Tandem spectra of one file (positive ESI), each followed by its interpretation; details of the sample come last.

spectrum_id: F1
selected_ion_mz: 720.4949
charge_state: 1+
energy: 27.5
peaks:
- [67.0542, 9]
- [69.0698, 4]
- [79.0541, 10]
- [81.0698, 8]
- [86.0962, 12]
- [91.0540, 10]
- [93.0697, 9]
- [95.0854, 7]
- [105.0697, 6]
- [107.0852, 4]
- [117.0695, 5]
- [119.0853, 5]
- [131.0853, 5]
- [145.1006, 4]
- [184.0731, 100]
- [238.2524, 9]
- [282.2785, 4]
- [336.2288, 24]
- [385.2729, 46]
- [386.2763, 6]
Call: Ion formula probably C41H71NO7P+.
Fragment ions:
- 67.0542 C5H7+
- 69.0698 C5H9+
- 79.0541 C6H7+
- 81.0698 C6H9+
- 86.0962 C5H12N+
- 91.0540 C7H7+
- 93.0697 C7H9+
- 95.0854 C7H11+
- 105.0697 C8H9+
- 107.0852 C8H11+
- 117.0695 C9H9+
- 119.0853 C9H11+
- 131.0853 C10H11+
- 145.1006 C11H13+
- 238.2524 C16H32N+
- 282.2785 C18H36NO+
- 336.2288 C16H35NO4P+
- 385.2729 C25H37O3+

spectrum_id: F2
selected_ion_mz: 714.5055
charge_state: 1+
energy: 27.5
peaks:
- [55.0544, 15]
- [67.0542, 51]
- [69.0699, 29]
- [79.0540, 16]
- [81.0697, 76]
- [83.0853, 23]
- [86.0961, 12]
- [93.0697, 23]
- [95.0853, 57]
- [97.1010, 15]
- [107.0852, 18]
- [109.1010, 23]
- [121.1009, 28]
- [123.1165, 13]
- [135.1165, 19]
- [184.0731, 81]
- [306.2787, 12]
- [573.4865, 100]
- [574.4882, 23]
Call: Ion formula C39H73NO8P+; adduct and structure open. Likely class: Glycerophospholipids.
Fragment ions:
- 55.0544 C4H7+
- 67.0542 C5H7+
- 69.0699 C5H9+
- 79.0540 C6H7+
- 81.0697 C6H9+
- 83.0853 C6H11+
- 86.0961 C5H12N+
- 93.0697 C7H9+
- 95.0853 C7H11+
- 97.1010 C7H13+
- 107.0852 C8H11+
- 109.1010 C8H13+
- 121.1009 C9H13+
- 123.1165 C9H15+
- 135.1165 C10H15+
- 306.2787 C20H36NO+
- 573.4865 C37H65O4+ (C2H8NO4P lost)

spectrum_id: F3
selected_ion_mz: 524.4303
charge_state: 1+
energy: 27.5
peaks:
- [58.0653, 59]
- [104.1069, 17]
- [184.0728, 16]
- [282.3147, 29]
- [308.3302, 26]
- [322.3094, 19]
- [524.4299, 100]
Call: Ion formula probably C31H58NO5+.
Fragment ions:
- 58.0653 C3H8N+
- 104.1069 C5H14NO+
- 282.3147 C19H40N+
- 308.3302 C21H42N+
- 322.3094 C21H40NO+
- 524.4299 precursor

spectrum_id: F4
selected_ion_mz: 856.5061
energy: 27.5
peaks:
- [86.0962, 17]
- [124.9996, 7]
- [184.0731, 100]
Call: Unassigned.

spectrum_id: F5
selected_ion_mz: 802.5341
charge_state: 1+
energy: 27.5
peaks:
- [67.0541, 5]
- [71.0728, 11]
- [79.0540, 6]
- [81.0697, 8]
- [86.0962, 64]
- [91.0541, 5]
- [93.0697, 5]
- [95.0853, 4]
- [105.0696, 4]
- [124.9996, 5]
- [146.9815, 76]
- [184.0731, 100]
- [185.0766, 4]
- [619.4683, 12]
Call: Ion formula C44H78NNaO8P+; adduct and structure open. Likely class: Glycerophospholipids.
Fragment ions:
- 67.0541 C5H7+
- 79.0540 C6H7+
- 81.0697 C6H9+
- 86.0962 C5H12N+
- 91.0541 C7H7+
- 93.0697 C7H9+
- 95.0853 C7H11+
- 105.0696 C8H9+
- 146.9815 C2H5NaO4P+

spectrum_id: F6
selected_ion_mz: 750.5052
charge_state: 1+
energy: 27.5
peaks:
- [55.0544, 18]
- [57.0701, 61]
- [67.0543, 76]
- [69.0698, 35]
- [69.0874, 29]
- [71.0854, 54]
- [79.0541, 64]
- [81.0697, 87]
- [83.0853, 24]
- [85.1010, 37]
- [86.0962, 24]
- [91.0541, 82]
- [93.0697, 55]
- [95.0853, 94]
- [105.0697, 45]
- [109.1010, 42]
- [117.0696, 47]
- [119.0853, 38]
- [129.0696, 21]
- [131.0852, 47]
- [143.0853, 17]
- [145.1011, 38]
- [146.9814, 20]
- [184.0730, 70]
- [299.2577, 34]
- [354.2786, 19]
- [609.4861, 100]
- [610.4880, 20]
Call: Ion formula C42H73NO8P+; adduct and structure open. Likely class: Glycerophospholipids.
Fragment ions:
- 55.0544 C4H7+
- 57.0701 C4H9+
- 67.0543 C5H7+
- 69.0698 C5H9+
- 71.0854 C5H11+
- 79.0541 C6H7+
- 81.0697 C6H9+
- 83.0853 C6H11+
- 85.1010 C6H13+
- 86.0962 C5H12N+
- 91.0541 C7H7+
- 93.0697 C7H9+
- 95.0853 C7H11+
- 105.0697 C8H9+
- 109.1010 C8H13+
- 117.0696 C9H9+
- 119.0853 C9H11+
- 129.0696 C10H9+
- 131.0852 C10H11+
- 143.0853 C11H11+
- 145.1011 C11H13+
- 299.2577 C18H35O3+
- 354.2786 C24H36NO+
- 609.4861 C40H65O4+ (C2H8NO4P lost)

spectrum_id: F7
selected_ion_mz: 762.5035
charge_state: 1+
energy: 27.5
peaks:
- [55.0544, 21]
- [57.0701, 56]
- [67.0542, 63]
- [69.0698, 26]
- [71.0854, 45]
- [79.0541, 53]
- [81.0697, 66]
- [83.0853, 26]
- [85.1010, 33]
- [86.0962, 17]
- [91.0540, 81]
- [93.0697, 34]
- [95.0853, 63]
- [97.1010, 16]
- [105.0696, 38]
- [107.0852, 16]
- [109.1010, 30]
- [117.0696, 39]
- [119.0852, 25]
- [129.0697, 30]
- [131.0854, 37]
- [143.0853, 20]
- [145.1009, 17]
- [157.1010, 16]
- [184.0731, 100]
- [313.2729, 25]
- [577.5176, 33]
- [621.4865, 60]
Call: Ion formula C43H73NO8P+; adduct and structure open. Likely class: Glycerophospholipids.
Fragment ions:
- 55.0544 C4H7+
- 57.0701 C4H9+
- 67.0542 C5H7+
- 69.0698 C5H9+
- 71.0854 C5H11+
- 79.0541 C6H7+
- 81.0697 C6H9+
- 83.0853 C6H11+
- 85.1010 C6H13+
- 86.0962 C5H12N+
- 91.0540 C7H7+
- 93.0697 C7H9+
- 95.0853 C7H11+
- 97.1010 C7H13+
- 105.0696 C8H9+
- 107.0852 C8H11+
- 109.1010 C8H13+
- 117.0696 C9H9+
- 119.0852 C9H11+
- 129.0697 C10H9+
- 131.0854 C10H11+
- 143.0853 C11H11+
- 145.1009 C11H13+
- 157.1010 C12H13+
- 313.2729 C19H37O3+
- 577.5176 C37H69O4+ (C6H4NO4P lost)
- 621.4865 C41H65O4+ (C2H8NO4P lost)

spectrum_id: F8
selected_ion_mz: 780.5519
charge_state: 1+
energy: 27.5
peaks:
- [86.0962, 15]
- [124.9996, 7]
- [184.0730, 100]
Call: [M+H]+ of PC 36:5, C44H78NO8P (rule-based lipid annotation).
Fragment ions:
- 86.0962 C5H12N+
- 124.9996 C2H6O4P+
